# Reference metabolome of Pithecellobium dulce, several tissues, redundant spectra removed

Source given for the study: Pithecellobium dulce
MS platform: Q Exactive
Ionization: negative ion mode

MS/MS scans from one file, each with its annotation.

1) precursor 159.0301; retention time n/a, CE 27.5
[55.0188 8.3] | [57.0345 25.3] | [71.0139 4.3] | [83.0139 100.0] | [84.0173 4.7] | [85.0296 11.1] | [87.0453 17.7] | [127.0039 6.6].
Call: Likely formula C6H8O5 ([M-H]-, ion C6H7O5-). (p = 0.98).
Peak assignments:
- 127.0039 C5H3O4- (loss of CH4O)
- 87.0453 C4H7O2- (loss of C2O3)
- 85.0296 C4H5O2- (loss of C2H2O3)
- 83.0139 C4H3O2- (loss of C2H4O3)
- 71.0139 C3H3O2- (loss of C3H4O3)
- 57.0345 C3H5O- (loss of C3H2O4)
- 55.0188 C3H3O- (loss of C3H4O4)

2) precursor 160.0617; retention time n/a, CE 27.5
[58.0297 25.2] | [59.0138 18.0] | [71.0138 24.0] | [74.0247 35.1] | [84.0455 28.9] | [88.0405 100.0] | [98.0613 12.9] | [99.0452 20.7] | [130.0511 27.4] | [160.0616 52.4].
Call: Ion formula C6H10NO4-; adduct and structure open. (p = 1.00).
Peak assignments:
- 160.0616 precursor
- 130.0511 C5H8NO3- (loss of CH2O)
- 99.0452 C5H7O2- (loss of CH3NO2)
- 98.0613 C5H8NO- (loss of CH2O3)
- 88.0405 C3H6NO2- (loss of C3H4O2)
- 84.0455 C4H6NO- (loss of C2H4O3)
- 74.0247 C2H4NO2- (loss of C4H6O2)
- 71.0138 C3H3O2- (loss of C3H7NO2)
- 59.0138 C2H3O2- (loss of C4H7NO2)
- 58.0297 C2H4NO- (loss of C4H6O3)

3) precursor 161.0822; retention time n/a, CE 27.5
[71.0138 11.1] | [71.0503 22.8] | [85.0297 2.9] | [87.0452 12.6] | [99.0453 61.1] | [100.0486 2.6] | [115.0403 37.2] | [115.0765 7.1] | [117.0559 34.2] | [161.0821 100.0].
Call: Ion formula C7H13O4-; adduct and structure open. (p = 1.00).
Peak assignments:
- 161.0821 precursor
- 117.0559 C5H9O3- (loss of C2H4O)
- 115.0765 C6H11O2- (loss of CH2O2)
- 115.0403 C5H7O3- (loss of C2H6O)
- 99.0453 C5H7O2- (loss of C2H6O2)
- 87.0452 C4H7O2- (loss of C3H6O2)
- 85.0297 C4H5O2- (loss of C3H8O2)
- 71.0503 C4H7O- (loss of C3H6O3)
- 71.0138 C3H3O2- (loss of C4H10O2)

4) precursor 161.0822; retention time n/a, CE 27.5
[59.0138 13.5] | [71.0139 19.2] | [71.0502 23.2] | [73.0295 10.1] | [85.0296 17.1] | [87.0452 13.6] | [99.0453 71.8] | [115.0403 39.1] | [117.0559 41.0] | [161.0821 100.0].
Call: Ion formula C7H13O4-; adduct and structure open. (p = 1.00).
Peak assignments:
- 161.0821 precursor
- 117.0559 C5H9O3- (loss of C2H4O)
- 115.0403 C5H7O3- (loss of C2H6O)
- 99.0453 C5H7O2- (loss of C2H6O2)
- 87.0452 C4H7O2- (loss of C3H6O2)
- 85.0296 C4H5O2- (loss of C3H8O2)
- 73.0295 C3H5O2- (loss of C4H8O2)
- 71.0502 C4H7O- (loss of C3H6O3)
- 71.0139 C3H3O2- (loss of C4H10O2)
- 59.0138 C2H3O2- (loss of C5H10O2)

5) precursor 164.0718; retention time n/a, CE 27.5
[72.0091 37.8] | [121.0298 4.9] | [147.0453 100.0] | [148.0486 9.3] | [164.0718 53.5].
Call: [M-H]-, C9H11NO2, c1cccc(CC(N)C(=O)O)c1, Phenylalanine [level 2]. Class: Organic acids and derivatives > Carboxylic acids and derivatives.
Peak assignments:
- 164.0718 precursor
- 147.0453 C9H7O2- (loss of NH3)
- 121.0298 C7H5O2- (loss of C2H5N)
- 72.0091 C2H2NO2- (loss of C7H8)

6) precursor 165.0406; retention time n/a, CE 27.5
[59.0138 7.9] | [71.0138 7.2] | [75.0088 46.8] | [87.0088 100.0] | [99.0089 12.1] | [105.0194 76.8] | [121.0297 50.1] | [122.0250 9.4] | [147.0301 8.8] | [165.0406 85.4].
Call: Ion formula C5H9O6-; adduct and structure open. Class: Organooxygen compounds. (p = 1.00).
Peak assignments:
- 165.0406 precursor
- 147.0301 C5H7O5- (loss of H2O)
- 105.0194 C3H5O4- (loss of C2H4O2)
- 99.0089 C4H3O3- (loss of CH6O3)
- 87.0088 C3H3O3- (loss of C2H6O3)
- 75.0088 C2H3O3- (loss of C3H6O3)
- 71.0138 C3H3O2- (loss of C2H6O4)
- 59.0138 C2H3O2- (loss of C3H6O4)

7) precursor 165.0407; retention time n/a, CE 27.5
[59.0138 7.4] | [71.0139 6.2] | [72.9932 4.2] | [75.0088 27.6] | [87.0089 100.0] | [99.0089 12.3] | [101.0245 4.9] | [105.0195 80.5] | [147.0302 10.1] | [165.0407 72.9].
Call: Ion formula C5H9O6-; adduct and structure open. Class: Organooxygen compounds. (p = 1.00).
Peak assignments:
- 165.0407 precursor
- 147.0302 C5H7O5- (loss of H2O)
- 105.0195 C3H5O4- (loss of C2H4O2)
- 101.0245 C4H5O3- (loss of CH2O2 + H2O)
- 99.0089 C4H3O3- (loss of CH6O3)
- 87.0089 C3H3O3- (loss of C2H6O3)
- 75.0088 C2H3O3- (loss of C3H6O3)
- 72.9932 C2HO3- (loss of C3H8O3)
- 71.0139 C3H3O2- (loss of C2H6O4)
- 59.0138 C2H3O2- (loss of C3H6O4)

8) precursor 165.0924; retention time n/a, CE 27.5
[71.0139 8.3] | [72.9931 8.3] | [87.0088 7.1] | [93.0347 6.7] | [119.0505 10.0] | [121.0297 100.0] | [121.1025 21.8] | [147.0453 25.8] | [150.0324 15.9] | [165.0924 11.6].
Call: Ion formula C10H13O2-; adduct and structure open. (p = 1.00).
Peak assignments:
- 165.0924 precursor
- 121.1025 C9H13- (loss of CO2)
- 121.0297 C7H5O2- (loss of C3H8)
- 119.0505 C8H7O- (loss of C2H6O)
- 93.0347 C6H5O- (loss of C4H8O)
- 71.0139 C3H3O2- (loss of C7H10)

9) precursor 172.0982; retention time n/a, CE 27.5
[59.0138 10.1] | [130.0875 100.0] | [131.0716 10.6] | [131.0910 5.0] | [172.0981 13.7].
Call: Ion formula C8H14NO3-; adduct and structure open. Class: Carboxylic acids and derivatives. (p = 1.00).
Peak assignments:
- 172.0981 precursor
- 131.0716 C6H11O3- (loss of C2H3N)
- 130.0875 C6H12NO2- (loss of C2H2O)
- 59.0138 C2H3O2- (loss of C6H11NO)

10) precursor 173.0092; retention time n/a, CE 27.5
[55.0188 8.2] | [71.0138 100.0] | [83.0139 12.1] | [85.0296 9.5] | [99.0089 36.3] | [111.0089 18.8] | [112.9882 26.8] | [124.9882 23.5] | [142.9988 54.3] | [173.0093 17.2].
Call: C6H6O6, seen as [M-H]-. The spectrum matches Dehydroascorbic acid, OC(CO)C1OC(=O)C(=O)C1=O (MSI level 2).
Peak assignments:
- 173.0093 precursor
- 142.9988 C5H3O5- (loss of CH2O)
- 112.9882 C4HO4- (piece *C1OC(=O)C(=O)C1=O)
- 111.0089 C5H3O3- (loss of CH2O3)
- 99.0089 C4H3O3- (loss of C2H2O3)
- 85.0296 C4H5O2- (loss of C2O4)
- 83.0139 C4H3O2- (loss of C2H2O4)
- 71.0138 C3H3O2- (loss of C3H2O4)
- 55.0188 C3H3O- (loss of C3H2O5)

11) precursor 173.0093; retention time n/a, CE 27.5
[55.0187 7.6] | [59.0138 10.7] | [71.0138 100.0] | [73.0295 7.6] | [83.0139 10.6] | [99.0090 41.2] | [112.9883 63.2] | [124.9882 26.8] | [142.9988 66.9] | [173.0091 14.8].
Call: Putatively Dehydroascorbic acid (C6H6O6, [M-H]-): O=C1OC(C(O)CO)C(=O)C1=O. (Organoheterocyclic compounds / Lactones).
Peak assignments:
- 173.0091 precursor
- 142.9988 C5H3O5- (loss of CH2O)
- 112.9883 C4HO4- (piece *C1OC(=O)C(=O)C1=O)
- 99.0090 C4H3O3- (loss of C2H2O3)
- 83.0139 C4H3O2- (loss of C2H2O4)
- 73.0295 C3H5O2- (loss of C3O4)
- 71.0138 C3H3O2- (loss of C3H2O4)
- 59.0138 C2H3O2- acetate or sugar cross-ring ion
- 55.0187 C3H3O- (loss of C3H2O5)

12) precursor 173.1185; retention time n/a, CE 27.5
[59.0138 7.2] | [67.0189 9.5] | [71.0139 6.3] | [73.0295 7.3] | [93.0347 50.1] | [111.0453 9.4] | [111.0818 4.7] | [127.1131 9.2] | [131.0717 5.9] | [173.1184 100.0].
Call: Ion formula C9H17O3-; adduct and structure open. (p = 0.95).
Peak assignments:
- 173.1184 precursor
- 131.0717 C6H11O3- (loss of C3H6)
- 127.1131 C8H15O- (loss of CH2O2)
- 111.0818 C7H11O- (loss of C2H6O2)
- 111.0453 C6H7O2- (loss of C3H10O)
- 93.0347 C6H5O- (loss of C3H12O2)
- 73.0295 C3H5O2- (loss of C6H12O)
- 71.0139 C3H3O2- (loss of C6H14O)
- 67.0189 C4H3O- (loss of C5H14O2)
- 59.0138 C2H3O2- (loss of C7H14O)

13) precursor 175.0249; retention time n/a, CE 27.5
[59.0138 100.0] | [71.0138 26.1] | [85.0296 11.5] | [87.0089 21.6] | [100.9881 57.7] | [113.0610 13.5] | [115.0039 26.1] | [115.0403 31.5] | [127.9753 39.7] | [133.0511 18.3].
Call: Ion formula C6H7O6-; adduct and structure open. (p = 0.99).
Peak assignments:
- 127.9753 C4O5-•
- 115.0039 C4H3O4- (loss of C2H4O2)
- 100.9881 C3HO4- (loss of C3H6O2)
- 87.0089 C3H3O3- (loss of C3H4O3)
- 85.0296 C4H5O2- (loss of C2H2O4)
- 71.0138 C3H3O2- (loss of C3H4O4)
- 59.0138 C2H3O2- (loss of C4H4O4)

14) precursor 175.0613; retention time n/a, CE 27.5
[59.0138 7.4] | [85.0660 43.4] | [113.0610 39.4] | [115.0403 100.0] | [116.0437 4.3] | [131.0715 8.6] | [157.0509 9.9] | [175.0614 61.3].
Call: [M-H]-, C7H12O5, CC(C)C(O)(CC(=O)O)C(=O)O, 2-Isopropylmalic acid [level 2].
Peak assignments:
- 175.0614 precursor
- 157.0509 C7H9O4- (loss of H2O)
- 131.0715 C6H11O3- (loss of CO2)
- 115.0403 C5H7O3- (piece *C(O)(C(=O)O)C(C)C)
- 113.0610 C6H9O2- (loss of CH2O3)
- 85.0660 C5H9O- (loss of C2H2O4)
- 59.0138 C2H3O2- acetate or sugar cross-ring ion

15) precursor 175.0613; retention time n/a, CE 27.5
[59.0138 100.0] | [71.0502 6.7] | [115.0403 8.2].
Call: Likely formula C7H12O5 ([M-H]-, ion C7H11O5-). (p = 0.95).
Peak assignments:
- 115.0403 C5H7O3- (loss of C2H4O2)
- 71.0502 C4H7O- (loss of C3H4O4)
- 59.0138 C2H3O2- (loss of C5H8O3)

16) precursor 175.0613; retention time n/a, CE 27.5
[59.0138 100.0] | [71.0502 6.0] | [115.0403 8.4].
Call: Likely formula C7H12O5 ([M-H]-, ion C7H11O5-). (p = 0.95).
Peak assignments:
- 115.0403 C5H7O3- (loss of C2H4O2)
- 71.0502 C4H7O- (loss of C3H4O4)
- 59.0138 C2H3O2- (loss of C5H8O3)

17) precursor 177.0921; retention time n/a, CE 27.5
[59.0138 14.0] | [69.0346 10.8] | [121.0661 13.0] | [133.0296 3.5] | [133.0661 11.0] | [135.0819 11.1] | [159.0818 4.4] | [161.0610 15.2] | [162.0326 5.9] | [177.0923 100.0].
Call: Likely formula C11H14O2 ([M-H]-, ion C11H13O2-). (p = 0.96).
Peak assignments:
- 177.0923 precursor
- 161.0610 C10H9O2- (loss of CH4)
- 159.0818 C11H11O- (loss of H2O)
- 135.0819 C9H11O- (loss of C2H2O)
- 133.0661 C9H9O- (loss of C2H4O)
- 133.0296 C8H5O2- (loss of C3H8)
- 121.0661 C8H9O- (loss of C3H4O)
- 69.0346 C4H5O- (loss of C7H8O)
- 59.0138 C2H3O2- (loss of C9H10)

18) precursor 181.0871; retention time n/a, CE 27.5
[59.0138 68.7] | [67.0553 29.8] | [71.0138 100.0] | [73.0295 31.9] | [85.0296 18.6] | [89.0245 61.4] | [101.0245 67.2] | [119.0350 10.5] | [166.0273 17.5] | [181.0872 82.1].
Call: Likely formula C10H14O3 ([M-H]-, ion C10H13O3-). (p = 0.94).
Peak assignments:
- 181.0872 precursor
- 101.0245 C4H5O3- (loss of C6H8)
- 89.0245 C3H5O3- (loss of C7H8)
- 85.0296 C4H5O2- (loss of C6H8O)
- 73.0295 C3H5O2- (loss of C7H8O)
- 71.0138 C3H3O2- (loss of C7H10O)
- 67.0553 C5H7- (loss of C5H6O3)
- 59.0138 C2H3O2- (loss of C8H10O)

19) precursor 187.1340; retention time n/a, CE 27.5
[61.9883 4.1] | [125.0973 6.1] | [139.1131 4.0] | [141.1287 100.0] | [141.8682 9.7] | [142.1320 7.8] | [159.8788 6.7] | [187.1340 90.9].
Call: Ion formula C10H19O3-; adduct and structure open. Class: Fatty Acyls. (p = 1.00).
Peak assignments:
- 187.1340 precursor
- 141.1287 C9H17O- (loss of CH2O2)
- 139.1131 C9H15O- (loss of CH4O2)
- 125.0973 C8H13O- (loss of C2H6O2)

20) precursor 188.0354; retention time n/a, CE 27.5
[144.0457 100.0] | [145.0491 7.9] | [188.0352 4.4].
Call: Ion formula C10H6NO3-; adduct and structure open. (p = 1.00).
Peak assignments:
- 188.0352 precursor
- 144.0457 C9H6NO- (loss of CO2)

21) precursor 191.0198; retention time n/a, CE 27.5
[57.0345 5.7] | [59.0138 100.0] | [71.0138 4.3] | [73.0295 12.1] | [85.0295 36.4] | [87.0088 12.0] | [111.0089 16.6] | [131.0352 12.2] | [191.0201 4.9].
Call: Likely formula C6H8O7 ([M-H]-, ion C6H7O7-). (p = 0.96).
Ranked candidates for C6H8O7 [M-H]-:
- Citric acid, O=C(O)CC(O)(CC(=O)O)C(=O)O 42%
- Isocitric acid, O=C(O)CC(C(=O)O)C(O)C(=O)O 8%
- 2,3,4,5-tetrahydroxy-6-oxohex-2-enoic acid, O=CC(O)C(O)C(O)=C(O)C(=O)O 7%
- something else 43%
Peak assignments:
- 191.0201 precursor
- 111.0089 C5H3O3- (loss of CH4O4)
- 87.0088 C3H3O3- (loss of C3H4O4)
- 85.0295 C4H5O2- (loss of C2H2O5)
- 73.0295 C3H5O2- (loss of C3H2O5)
- 71.0138 C3H3O2- (loss of C3H4O5)
- 59.0138 C2H3O2- (loss of C4H4O5)
- 57.0345 C3H5O- (loss of C3H2O6)

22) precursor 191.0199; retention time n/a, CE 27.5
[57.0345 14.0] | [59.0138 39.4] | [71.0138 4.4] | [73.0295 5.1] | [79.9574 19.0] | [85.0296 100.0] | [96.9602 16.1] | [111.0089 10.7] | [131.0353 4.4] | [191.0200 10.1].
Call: Level 3: related to the [M-H]- ion of Glucuronolactone, O=C1OC(C(=O)CO)C(O)C1O, with +O (+15.9949 Da). Formula C6H8O7, [M-H]-. The formula is firmer than the structure.
Peak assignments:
- 191.0200 precursor
- 111.0089 C5H3O3- (loss of CH4O4)
- 85.0296 C4H5O2- (loss of C2H2O5)
- 73.0295 C3H5O2- (loss of C3H2O5)
- 71.0138 C3H3O2- (loss of C3H4O5)
- 59.0138 C2H3O2- (loss of C4H4O5)
- 57.0345 C3H5O- (loss of C3H2O6)

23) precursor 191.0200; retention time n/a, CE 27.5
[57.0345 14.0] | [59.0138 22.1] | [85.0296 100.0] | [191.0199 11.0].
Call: Likely formula C6H8O7 ([M-H]-, ion C6H7O7-). (p = 0.94).
Ranked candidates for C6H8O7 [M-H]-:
- Citric acid, O=C(O)CC(O)(CC(=O)O)C(=O)O 21%
- galactaro-1,5-lactone, O=C1OC(C(=O)O)C(O)C(O)C1O 21%
- Glucaro-1,4-lactone, O=C1OC(C(O)C(=O)O)C(O)C1O 18%
- 2,3,4,5-tetrahydroxy-6-oxohex-2-enoic acid, O=CC(O)C(O)C(O)=C(O)C(=O)O 7%
- something else 33%
Peak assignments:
- 191.0199 precursor
- 85.0296 C4H5O2- (loss of C2H2O5)
- 59.0138 C2H3O2- (loss of C4H4O5)
- 57.0345 C3H5O- (loss of C3H2O6)

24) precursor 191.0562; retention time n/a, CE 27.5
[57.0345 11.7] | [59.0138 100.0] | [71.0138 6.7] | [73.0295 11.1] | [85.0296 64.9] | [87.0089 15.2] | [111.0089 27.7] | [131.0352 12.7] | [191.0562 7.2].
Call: Ion formula C7H11O6-; adduct and structure open. (p = 1.00).
Peak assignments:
- 191.0562 precursor
- 131.0352 C5H7O4- (loss of C2H4O2)
- 111.0089 C5H3O3- (loss of C2H8O3)
- 87.0089 C3H3O3- (loss of C4H8O3)
- 85.0296 C4H5O2- (loss of C3H6O4)
- 73.0295 C3H5O2- (loss of C4H6O4)
- 71.0138 C3H3O2- (loss of C4H8O4)
- 59.0138 C2H3O2- (loss of C5H8O4)
- 57.0345 C3H5O- (loss of C4H6O5)

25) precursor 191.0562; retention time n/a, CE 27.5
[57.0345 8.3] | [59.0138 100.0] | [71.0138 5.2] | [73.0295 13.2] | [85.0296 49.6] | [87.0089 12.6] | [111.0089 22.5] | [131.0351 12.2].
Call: Ion formula C7H11O6-; adduct and structure open. (p = 1.00).
Peak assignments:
- 131.0351 C5H7O4- (loss of C2H4O2)
- 111.0089 C5H3O3- (loss of C2H8O3)
- 87.0089 C3H3O3- (loss of C4H8O3)
- 85.0296 C4H5O2- (loss of C3H6O4)
- 73.0295 C3H5O2- (loss of C4H6O4)
- 71.0138 C3H3O2- (loss of C4H8O4)
- 59.0138 C2H3O2- (loss of C5H8O4)
- 57.0345 C3H5O- (loss of C4H6O5)

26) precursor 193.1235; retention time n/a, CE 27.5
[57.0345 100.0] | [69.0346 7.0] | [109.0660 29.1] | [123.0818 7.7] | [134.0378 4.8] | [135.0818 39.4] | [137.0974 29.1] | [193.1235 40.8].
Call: Ion formula C12H17O2-; adduct and structure open. Class: Organooxygen compounds. (p = 0.99).
Peak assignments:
- 193.1235 precursor
- 137.0974 C9H13O- (loss of C3H4O)
- 135.0818 C9H11O- (loss of C3H6O)
- 123.0818 C8H11O- (loss of C4H6O)
- 109.0660 C7H9O- (loss of C5H8O)
- 69.0346 C4H5O- (loss of C8H12O)
- 57.0345 C3H5O- (loss of C9H12O)

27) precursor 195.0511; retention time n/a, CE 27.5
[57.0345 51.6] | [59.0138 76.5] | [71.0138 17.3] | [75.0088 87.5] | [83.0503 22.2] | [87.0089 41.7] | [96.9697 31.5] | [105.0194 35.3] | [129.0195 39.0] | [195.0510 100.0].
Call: [M-H]- of C6H12O7. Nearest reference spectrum Gluconic acid, O=C(O)C(O)C(O)C(O)C(O)CO; the fit is partial, so an isomer is as likely.
Peak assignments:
- 195.0510 precursor
- 129.0195 C5H5O4- (loss of CH6O3)
- 87.0089 C3H3O3- (loss of C3H8O4)
- 75.0088 C2H3O3- (loss of C4H8O4)
- 71.0138 C3H3O2- (loss of C3H8O5)
- 59.0138 C2H3O2- (loss of C4H8O5)
- 57.0345 C3H5O- (loss of C3H6O6)

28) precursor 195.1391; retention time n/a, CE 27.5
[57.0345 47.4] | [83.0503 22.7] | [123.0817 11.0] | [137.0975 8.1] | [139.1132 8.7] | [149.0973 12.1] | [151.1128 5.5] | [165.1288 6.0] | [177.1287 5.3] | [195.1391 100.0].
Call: Ion formula C12H19O2-; adduct and structure open. (p = 1.00).
Peak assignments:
- 195.1391 precursor
- 177.1287 C12H17O- (loss of H2O)
- 165.1288 C11H17O- (loss of CH2O)
- 151.1128 C10H15O- (loss of C2H4O)
- 149.0973 C10H13O- (loss of C2H6O)
- 139.1132 C9H15O- (loss of C3H4O)
- 137.0975 C9H13O- (loss of C3H6O)
- 123.0817 C8H11O- (loss of C4H8O)
- 83.0503 C5H7O- (loss of C7H12O)
- 57.0345 C3H5O- (loss of C9H14O)

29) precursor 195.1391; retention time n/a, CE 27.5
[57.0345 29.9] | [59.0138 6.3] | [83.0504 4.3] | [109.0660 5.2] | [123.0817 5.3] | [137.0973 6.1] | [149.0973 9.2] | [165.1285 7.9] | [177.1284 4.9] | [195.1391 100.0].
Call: Ion formula C12H19O2-; adduct and structure open. (p = 1.00).
Peak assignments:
- 195.1391 precursor
- 177.1284 C12H17O- (loss of H2O)
- 165.1285 C11H17O- (loss of CH2O)
- 149.0973 C10H13O- (loss of C2H6O)
- 137.0973 C9H13O- (loss of C3H6O)
- 123.0817 C8H11O- (loss of C4H8O)
- 109.0660 C7H9O- (loss of C5H10O)
- 83.0504 C5H7O- (loss of C7H12O)
- 59.0138 C2H3O2- (loss of C10H16)
- 57.0345 C3H5O- (loss of C9H14O)

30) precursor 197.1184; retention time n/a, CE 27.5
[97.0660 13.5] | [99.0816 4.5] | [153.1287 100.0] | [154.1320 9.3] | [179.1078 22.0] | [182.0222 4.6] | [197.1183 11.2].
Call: Likely formula C11H18O3 ([M-H]-, ion C11H17O3-). (p = 0.99).
Ranked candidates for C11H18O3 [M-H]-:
- 5-hydroxy-3,4-dimethyl-5-pentylfuran-2-one, CCCCCC1(O)OC(=O)C(C)=C1C 42%
- 5-hexanoyl-5-methyloxolan-2-one, CCCCCC(=O)C1(C)CCC(=O)O1 12%
- something else 46%
Peak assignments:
- 197.1183 precursor
- 179.1078 C11H15O2- (loss of H2O)
- 153.1287 C10H17O- (loss of CO2)
- 99.0816 C6H11O- (loss of C5H6O2)
- 97.0660 C6H9O- (loss of C5H8O2)

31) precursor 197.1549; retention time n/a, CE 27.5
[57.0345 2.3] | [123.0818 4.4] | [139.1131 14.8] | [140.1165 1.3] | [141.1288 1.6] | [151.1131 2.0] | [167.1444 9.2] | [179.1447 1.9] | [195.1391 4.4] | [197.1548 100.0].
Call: Likely formula C12H22O2 ([M-H]-, ion C12H21O2-). (p = 0.98).
Ranked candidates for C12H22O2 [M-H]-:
- 12-hydroxydodec-2-enal, O=CC=CCCCCCCCCCO 10%
- 5-(4-hydroxybutan-2-yl)-2-methylcyclohexane-1-carbaldehyde, CC1CCC(C(C)CCO)CC1C=O 5%
- something else 85%
Peak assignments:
- 197.1548 precursor
- 179.1447 C12H19O- (loss of H2O)
- 167.1444 C11H19O- (loss of CH2O)
- 151.1131 C10H15O- (loss of C2H6O)
- 141.1288 C9H17O- (loss of C3H4O)
- 139.1131 C9H15O- (loss of C3H6O)
- 123.0818 C8H11O- (loss of C4H10O)
- 57.0345 C3H5O- (loss of C9H16O)

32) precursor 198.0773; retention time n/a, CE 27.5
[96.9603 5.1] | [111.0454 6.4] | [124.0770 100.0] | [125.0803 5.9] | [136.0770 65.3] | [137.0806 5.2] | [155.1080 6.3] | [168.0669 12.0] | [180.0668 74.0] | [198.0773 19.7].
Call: Likely formula C9H13NO4 ([M-H]-, ion C9H12NO4-). (p = 0.97).
Peak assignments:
- 198.0773 precursor
- 180.0668 C9H10NO3- (loss of H2O)
- 168.0669 C8H10NO3- (loss of CH2O)
- 136.0770 C8H10NO- (loss of CH2O3)
- 124.0770 C7H10NO- (loss of C2H2O3)
- 111.0454 C6H7O2- (loss of C3H5NO2)

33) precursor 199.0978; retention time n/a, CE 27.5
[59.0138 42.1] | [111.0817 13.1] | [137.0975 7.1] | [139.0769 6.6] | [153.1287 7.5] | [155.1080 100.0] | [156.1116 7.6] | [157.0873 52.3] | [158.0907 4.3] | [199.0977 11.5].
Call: Likely formula C10H16O4 ([M-H]-, ion C10H15O4-). (p = 0.98).
Peak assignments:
- 199.0977 precursor
- 157.0873 C8H13O3- (loss of C2H2O)
- 155.1080 C9H15O2- (loss of CO2)
- 139.0769 C8H11O2- (loss of C2H4O2)
- 137.0975 C9H13O- (loss of CH2O3)
- 111.0817 C7H11O- (loss of C3H4O3)
- 59.0138 C2H3O2- (loss of C8H12O2)

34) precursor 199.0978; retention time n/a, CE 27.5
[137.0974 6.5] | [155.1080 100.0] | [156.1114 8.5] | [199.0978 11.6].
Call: Likely formula C10H16O4 ([M-H]-, ion C10H15O4-). (p = 1.00).
Ranked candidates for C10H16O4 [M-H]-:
- 2,7-dimethyloct-4-enedioic acid, CC(CC=CCC(C)C(=O)O)C(=O)O 11%
- 2,6R-Dimethyl-2E-octen-1,8-dioic acid, CC(=CCCC(C)CC(=O)O)C(=O)O 7%
- something else 82%
Peak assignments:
- 199.0978 precursor
- 155.1080 C9H15O2- (loss of CO2)
- 137.0974 C9H13O- (loss of CH2O3)

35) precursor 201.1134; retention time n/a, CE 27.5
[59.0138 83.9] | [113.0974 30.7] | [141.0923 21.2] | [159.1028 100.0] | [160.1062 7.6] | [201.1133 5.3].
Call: Ion formula C10H17O4-; adduct and structure open. (p = 1.00).
Peak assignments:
- 201.1133 precursor
- 159.1028 C8H15O3- (loss of C2H2O)
- 141.0923 C8H13O2- (loss of C2H4O2)
- 113.0974 C7H13O- (loss of C3H4O3)
- 59.0138 C2H3O2- (loss of C8H14O2)

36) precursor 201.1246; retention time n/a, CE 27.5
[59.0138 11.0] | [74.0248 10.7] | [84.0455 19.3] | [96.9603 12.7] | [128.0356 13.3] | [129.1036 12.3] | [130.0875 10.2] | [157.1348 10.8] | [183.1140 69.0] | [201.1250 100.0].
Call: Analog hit: Theanine | CCNC(=O)CCC(N)C(=O)O | [M-H]- | delta +28.0313 | +C2H4. Formula C9H18N2O3, [M-H]-. The scaffold is a hypothesis.
Peak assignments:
- 201.1250 precursor
- 183.1140 C9H15N2O2- (loss of H2O)
- 157.1348 C8H17N2O- (loss of CO2)
- 129.1036 C6H13N2O- (loss of C3H4O2)
- 128.0356 C5H6NO3- (loss of C4H11N)
- 84.0455 C4H6NO- (loss of C5H11NO2)
- 74.0248 C2H4NO2- (loss of C7H13NO)

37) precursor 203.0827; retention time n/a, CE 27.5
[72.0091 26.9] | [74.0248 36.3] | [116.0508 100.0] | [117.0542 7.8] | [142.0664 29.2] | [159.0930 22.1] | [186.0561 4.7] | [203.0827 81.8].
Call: [M-H]-, C11H12N2O2, NC(Cc1c[nH]c2ccccc12)C(=O)O, Tryptophan [level 2]. Compound class: Organoheterocyclic compounds / Indoles and derivatives.
Peak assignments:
- 203.0827 precursor
- 186.0561 C11H8NO2- (loss of NH3)
- 159.0930 C10H11N2- (loss of CO2)
- 142.0664 C10H8N- (loss of CH3NO2)
- 116.0508 C8H6N- (piece *c1c[nH]c2ccccc12)
- 74.0248 C2H4NO2- glycinate
- 72.0091 C2H2NO2- (loss of C9H9N)

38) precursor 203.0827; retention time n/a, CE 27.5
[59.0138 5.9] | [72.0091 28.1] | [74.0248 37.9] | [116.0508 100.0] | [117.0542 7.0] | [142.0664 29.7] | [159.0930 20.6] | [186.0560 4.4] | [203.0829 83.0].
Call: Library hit: Tryptophan; C11H12N2O2; [M-H]-; NC(Cc1c[nH]c2ccccc12)C(=O)O. Belongs to Organoheterocyclic compounds / Indoles and derivatives.
Peak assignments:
- 203.0829 precursor
- 186.0560 C11H8NO2- (loss of NH3)
- 159.0930 C10H11N2- (loss of CO2)
- 142.0664 C10H8N- (loss of CH3NO2)
- 116.0508 C8H6N- (piece *c1c[nH]c2ccccc12)
- 74.0248 C2H4NO2- glycinate
- 72.0091 C2H2NO2- (loss of C9H9N)
